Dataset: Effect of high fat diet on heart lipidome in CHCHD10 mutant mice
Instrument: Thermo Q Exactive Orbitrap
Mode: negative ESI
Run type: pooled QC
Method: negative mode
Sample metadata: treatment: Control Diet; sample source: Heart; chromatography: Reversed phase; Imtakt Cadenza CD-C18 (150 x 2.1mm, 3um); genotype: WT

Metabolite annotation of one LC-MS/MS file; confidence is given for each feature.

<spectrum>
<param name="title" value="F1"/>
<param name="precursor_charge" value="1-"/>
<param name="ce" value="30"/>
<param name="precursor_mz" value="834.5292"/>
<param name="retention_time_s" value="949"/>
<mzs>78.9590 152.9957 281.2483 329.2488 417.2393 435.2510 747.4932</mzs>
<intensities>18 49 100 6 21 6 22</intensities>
<ion>"O3P-" "C3H6O5P-" "C18H33O2-" "C22H33O2-" "" "C21H40O7P-" ""</ion>
</spectrum>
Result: Fragments are those of a phosphatidylserine. Mass fits PS 18:1_22:5, C46H78NO10P, as [M-H]-. Chain lengths come from the fragments; sn-positions and double-bond positions are open.

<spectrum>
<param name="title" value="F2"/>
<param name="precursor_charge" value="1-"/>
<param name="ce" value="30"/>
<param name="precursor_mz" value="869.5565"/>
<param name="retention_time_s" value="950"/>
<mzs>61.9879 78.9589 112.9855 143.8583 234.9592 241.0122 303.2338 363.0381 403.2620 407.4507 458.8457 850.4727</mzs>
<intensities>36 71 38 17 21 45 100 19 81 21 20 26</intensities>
<ion>"" "O3P-" "" "" "" "C6H10O8P-" "C20H31O2-" "" "C21H40O5P-" "" "" ""</ion>
</spectrum>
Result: Composition C47H82O12P-; not identified further. Likely class: Glycerophospholipids.

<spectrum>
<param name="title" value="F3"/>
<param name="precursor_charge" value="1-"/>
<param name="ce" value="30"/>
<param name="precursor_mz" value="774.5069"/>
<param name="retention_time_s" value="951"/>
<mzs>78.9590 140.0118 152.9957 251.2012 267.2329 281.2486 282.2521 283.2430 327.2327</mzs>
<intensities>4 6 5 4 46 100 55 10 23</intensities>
<ion>"O3P-" "C2H7NO4P-" "C3H6O5P-" "" "C17H31O2-" "C18H33O2-" "" "C21H31-" "C22H31O2-"</ion>
</spectrum>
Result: Head-group and chain ions give phosphatidylethanolamine: PE 17:1_22:6, C44H74NO8P, [M-H]-. Chain lengths come from the fragments; sn-positions and double-bond positions are open.

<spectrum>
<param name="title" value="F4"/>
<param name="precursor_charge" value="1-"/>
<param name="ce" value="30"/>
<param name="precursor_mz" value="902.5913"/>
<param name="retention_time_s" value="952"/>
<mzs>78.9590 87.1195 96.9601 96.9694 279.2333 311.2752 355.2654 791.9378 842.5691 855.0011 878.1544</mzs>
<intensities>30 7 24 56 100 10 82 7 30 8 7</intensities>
<ion>"O3P-" "" "" "H2O4P-" "C18H31O2-" "C23H35-" "" "" "C49H81NO8P-" "" ""</ion>
</spectrum>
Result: PC 18:2_24:6, C50H84NO8P, [M+HCOO]-; phosphatidylcholine by its class-specific fragments.

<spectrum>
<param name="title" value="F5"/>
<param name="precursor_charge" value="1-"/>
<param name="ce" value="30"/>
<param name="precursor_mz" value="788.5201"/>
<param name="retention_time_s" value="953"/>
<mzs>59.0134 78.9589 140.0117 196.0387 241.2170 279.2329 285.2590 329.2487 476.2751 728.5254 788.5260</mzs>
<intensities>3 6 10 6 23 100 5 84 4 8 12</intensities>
<ion>"" "O3P-" "C2H7NO4P-" "C5H11NO5P-" "C15H29O2-" "C18H31O2-" "C21H33-" "C22H33O2-" "" "" "C45H75NO8P- (precursor)"</ion>
</spectrum>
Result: Ion C45H75NO8P-, likely [M-H]- of C45H76NO8P; structure open. Likely class: Glycerophospholipids.

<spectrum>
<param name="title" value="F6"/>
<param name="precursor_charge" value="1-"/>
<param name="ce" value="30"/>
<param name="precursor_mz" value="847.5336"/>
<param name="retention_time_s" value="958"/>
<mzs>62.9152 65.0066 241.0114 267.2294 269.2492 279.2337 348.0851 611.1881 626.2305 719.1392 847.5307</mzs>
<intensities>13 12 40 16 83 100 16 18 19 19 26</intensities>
<ion>"" "" "C6H10O8P-" "" "C17H33O2-" "C18H31O2-" "C17H16O8-•" "" "" "" "C44H80O13P- (precursor)"</ion>
</spectrum>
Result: PI 17:0_18:2, C44H81O13P, [M-H]-; phosphatidylinositol by its class-specific fragments.

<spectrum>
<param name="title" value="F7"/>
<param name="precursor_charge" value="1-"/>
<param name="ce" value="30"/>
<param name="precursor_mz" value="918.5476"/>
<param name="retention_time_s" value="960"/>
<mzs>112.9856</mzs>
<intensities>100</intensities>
<ion>"C2H2NaO4-"</ion>
</spectrum>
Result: Composition C48H82NNaO12P-; not identified further. Another ion of the same compound would help confirm this.

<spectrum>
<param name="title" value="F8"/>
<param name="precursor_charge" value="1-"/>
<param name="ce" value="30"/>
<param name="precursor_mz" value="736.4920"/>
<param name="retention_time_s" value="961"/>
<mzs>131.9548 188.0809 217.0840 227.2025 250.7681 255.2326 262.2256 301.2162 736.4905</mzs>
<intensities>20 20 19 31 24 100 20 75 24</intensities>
<ion>"" "" "C6H18O6P-" "C14H27O2-" "" "C16H31O2-" "" "C20H29O2-" "C41H71NO8P- (precursor)"</ion>
</spectrum>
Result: Ion C41H71NO8P-, likely [M-H]- of C41H72NO8P; structure open.

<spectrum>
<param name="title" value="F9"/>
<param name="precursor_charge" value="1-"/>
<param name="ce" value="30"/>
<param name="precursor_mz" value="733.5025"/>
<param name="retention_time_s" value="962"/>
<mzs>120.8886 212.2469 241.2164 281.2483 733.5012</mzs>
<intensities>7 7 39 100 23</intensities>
<ion>"" "" "C15H29O2-" "C18H33O2-" "C39H74O10P- (precursor)"</ion>
</spectrum>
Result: Ion C39H74O10P-, likely [M-H]- of C39H75O10P; structure open. Likely class: Glycerophospholipids.

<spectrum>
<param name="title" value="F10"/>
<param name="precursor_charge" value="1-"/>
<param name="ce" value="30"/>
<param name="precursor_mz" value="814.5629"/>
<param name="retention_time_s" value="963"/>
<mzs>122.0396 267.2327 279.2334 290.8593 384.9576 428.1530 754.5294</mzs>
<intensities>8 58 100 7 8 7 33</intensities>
<ion>"" "C17H31O2-" "C18H31O2-" "" "" "" ""</ion>
</spectrum>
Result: Ion C44H81NO10P-, likely [M+HCOO]- of C43H80NO8P; structure open.

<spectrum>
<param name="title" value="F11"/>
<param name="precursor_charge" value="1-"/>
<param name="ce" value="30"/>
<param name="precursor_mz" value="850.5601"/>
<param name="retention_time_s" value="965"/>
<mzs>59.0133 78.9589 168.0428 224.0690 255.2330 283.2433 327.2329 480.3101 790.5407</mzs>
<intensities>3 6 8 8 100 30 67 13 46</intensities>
<ion>"" "O3P-" "C4H11NO4P-" "C7H15NO5P-" "C16H31O2-" "C21H31-" "C22H31O2-" "C23H47NO7P-" "C45H77NO8P-"</ion>
</spectrum>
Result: [M+HCOO]- of PC 16:0_22:6, C46H80NO8P (rule-based lipid annotation). Chain lengths come from the fragments; sn-positions and double-bond positions are open.

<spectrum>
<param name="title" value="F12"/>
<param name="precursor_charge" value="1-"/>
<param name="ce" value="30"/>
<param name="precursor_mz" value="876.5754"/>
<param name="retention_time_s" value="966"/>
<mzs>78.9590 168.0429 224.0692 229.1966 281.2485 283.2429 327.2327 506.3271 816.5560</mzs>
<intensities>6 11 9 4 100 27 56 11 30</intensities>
<ion>"O3P-" "C4H11NO4P-" "C7H15NO5P-" "C17H25-" "C18H33O2-" "C21H31-" "C22H31O2-" "C32H44NO4-" "C47H79NO8P-"</ion>
</spectrum>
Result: Level 3: PC 18:1_22:6 | C48H82NO8P | [M+HCOO]-.

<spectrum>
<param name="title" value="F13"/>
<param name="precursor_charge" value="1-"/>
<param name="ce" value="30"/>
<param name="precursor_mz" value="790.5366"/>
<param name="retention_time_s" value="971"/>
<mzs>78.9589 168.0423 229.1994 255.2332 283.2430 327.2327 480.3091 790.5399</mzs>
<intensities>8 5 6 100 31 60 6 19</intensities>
<ion>"O3P-" "C4H11NO4P-" "" "C16H31O2-" "C21H31-" "C22H31O2-" "C23H47NO7P-" "C45H77NO8P- (precursor)"</ion>
</spectrum>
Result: Composition C45H77NO8P-; not identified further. Likely class: Glycerophospholipids.

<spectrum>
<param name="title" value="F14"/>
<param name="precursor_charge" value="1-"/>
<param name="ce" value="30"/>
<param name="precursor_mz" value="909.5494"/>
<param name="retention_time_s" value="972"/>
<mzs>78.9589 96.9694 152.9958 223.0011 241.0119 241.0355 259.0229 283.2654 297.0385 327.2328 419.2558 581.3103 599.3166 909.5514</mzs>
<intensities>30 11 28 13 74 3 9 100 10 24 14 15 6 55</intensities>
<ion>"O3P-" "H2O4P-" "C3H6O5P-" "C6H8O7P-" "C6H10O8P-" "" "C6H12O9P-" "" "C9H14O9P-" "C22H31O2-" "C21H40O6P-" "C27H50O11P-" "" "C49H82O13P- (precursor)"</ion>
</spectrum>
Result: Lipid: PI 18:0_22:6 (C49H83O13P, [M-H]-).

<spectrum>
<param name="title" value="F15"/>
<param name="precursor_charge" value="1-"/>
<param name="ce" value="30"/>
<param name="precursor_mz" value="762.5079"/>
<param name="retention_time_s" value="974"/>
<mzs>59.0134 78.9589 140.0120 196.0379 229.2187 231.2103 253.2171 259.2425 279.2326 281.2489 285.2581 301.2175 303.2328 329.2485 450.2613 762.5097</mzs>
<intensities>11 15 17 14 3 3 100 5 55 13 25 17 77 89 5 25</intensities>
<ion>"C2H3O2-" "O3P-" "C2H7NO4P-" "C5H11NO5P-" "" "" "C16H29O2-" "C19H31-" "C18H31O2-" "C18H33O2-" "C21H33-" "C20H29O2-" "C20H31O2-" "C22H33O2-" "C21H41NO7P-" "C43H73NO8P- (precursor)"</ion>
</spectrum>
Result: PE 38:6, C43H74NO8P, [M-H]-; phosphatidylethanolamine by its class-specific fragments.

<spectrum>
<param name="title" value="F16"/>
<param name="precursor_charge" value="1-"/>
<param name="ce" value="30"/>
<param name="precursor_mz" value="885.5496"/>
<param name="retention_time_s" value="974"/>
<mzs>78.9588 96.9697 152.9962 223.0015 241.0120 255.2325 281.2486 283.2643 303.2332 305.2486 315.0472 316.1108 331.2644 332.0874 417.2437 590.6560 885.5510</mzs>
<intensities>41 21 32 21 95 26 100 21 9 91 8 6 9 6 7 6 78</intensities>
<ion>"O3P-" "H2O4P-" "C3H6O5P-" "C6H8O7P-" "C6H10O8P-" "C16H31O2-" "C18H33O2-" "C18H35O2-" "C20H31O2-" "C20H33O2-" "" "" "C22H35O2-" "" "C28H33O3-" "" "C47H82O13P- (precursor)"</ion>
</spectrum>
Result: Head-group and chain ions give phosphatidylinositol: PI 18:1_20:3, C47H83O13P, [M-H]-.

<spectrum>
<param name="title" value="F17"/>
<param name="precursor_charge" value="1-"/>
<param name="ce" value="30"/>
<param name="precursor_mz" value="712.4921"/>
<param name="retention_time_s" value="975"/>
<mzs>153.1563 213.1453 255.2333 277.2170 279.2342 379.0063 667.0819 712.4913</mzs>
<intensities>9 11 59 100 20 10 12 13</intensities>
<ion>"" "" "C16H31O2-" "C18H29O2-" "" "" "" "C39H71NO8P- (precursor)"</ion>
</spectrum>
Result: Ion C39H71NO8P-, likely [M-H]- of C39H72NO8P; structure open. Likely class: Glycerophospholipids.

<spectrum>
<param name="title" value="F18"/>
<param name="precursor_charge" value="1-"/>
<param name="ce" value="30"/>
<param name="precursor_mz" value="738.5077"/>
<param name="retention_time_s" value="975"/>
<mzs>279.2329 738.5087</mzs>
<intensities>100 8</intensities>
<ion>"C18H31O2-" "C41H73NO8P- (precursor)"</ion>
</spectrum>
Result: Lipid: PE 18:2_18:2 (C41H74NO8P, [M-H]-).

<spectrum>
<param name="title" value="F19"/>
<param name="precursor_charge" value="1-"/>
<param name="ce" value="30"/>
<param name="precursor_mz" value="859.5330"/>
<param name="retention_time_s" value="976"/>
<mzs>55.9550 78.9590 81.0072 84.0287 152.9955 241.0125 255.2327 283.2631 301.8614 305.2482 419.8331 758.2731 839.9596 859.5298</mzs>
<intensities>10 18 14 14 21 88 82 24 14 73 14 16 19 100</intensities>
<ion>"" "O3P-" "" "" "C3H6O5P-" "C6H10O8P-" "C16H31O2-" "" "" "C20H33O2-" "" "" "" "C45H80O13P- (precursor)"</ion>
</spectrum>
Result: phosphatidylinositol; PI 16:0_20:3; C45H81O13P; [M-H]-.

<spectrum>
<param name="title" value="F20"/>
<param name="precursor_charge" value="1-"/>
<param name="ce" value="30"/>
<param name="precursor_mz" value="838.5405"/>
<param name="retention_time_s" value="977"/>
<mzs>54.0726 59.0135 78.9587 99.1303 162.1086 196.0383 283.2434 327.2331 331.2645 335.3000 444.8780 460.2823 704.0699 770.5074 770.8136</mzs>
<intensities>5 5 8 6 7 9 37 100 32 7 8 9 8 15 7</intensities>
<ion>"" "C2H3O2-" "O3P-" "" "" "C5H11NO5P-" "C21H31-" "C22H31O2-" "C22H35O2-" "" "" "C23H43NO6P-" "" "" ""</ion>
</spectrum>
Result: Ion C49H77NO8P-, likely [M-H]- of C49H78NO8P; structure open. Likely class: Glycerophospholipids.
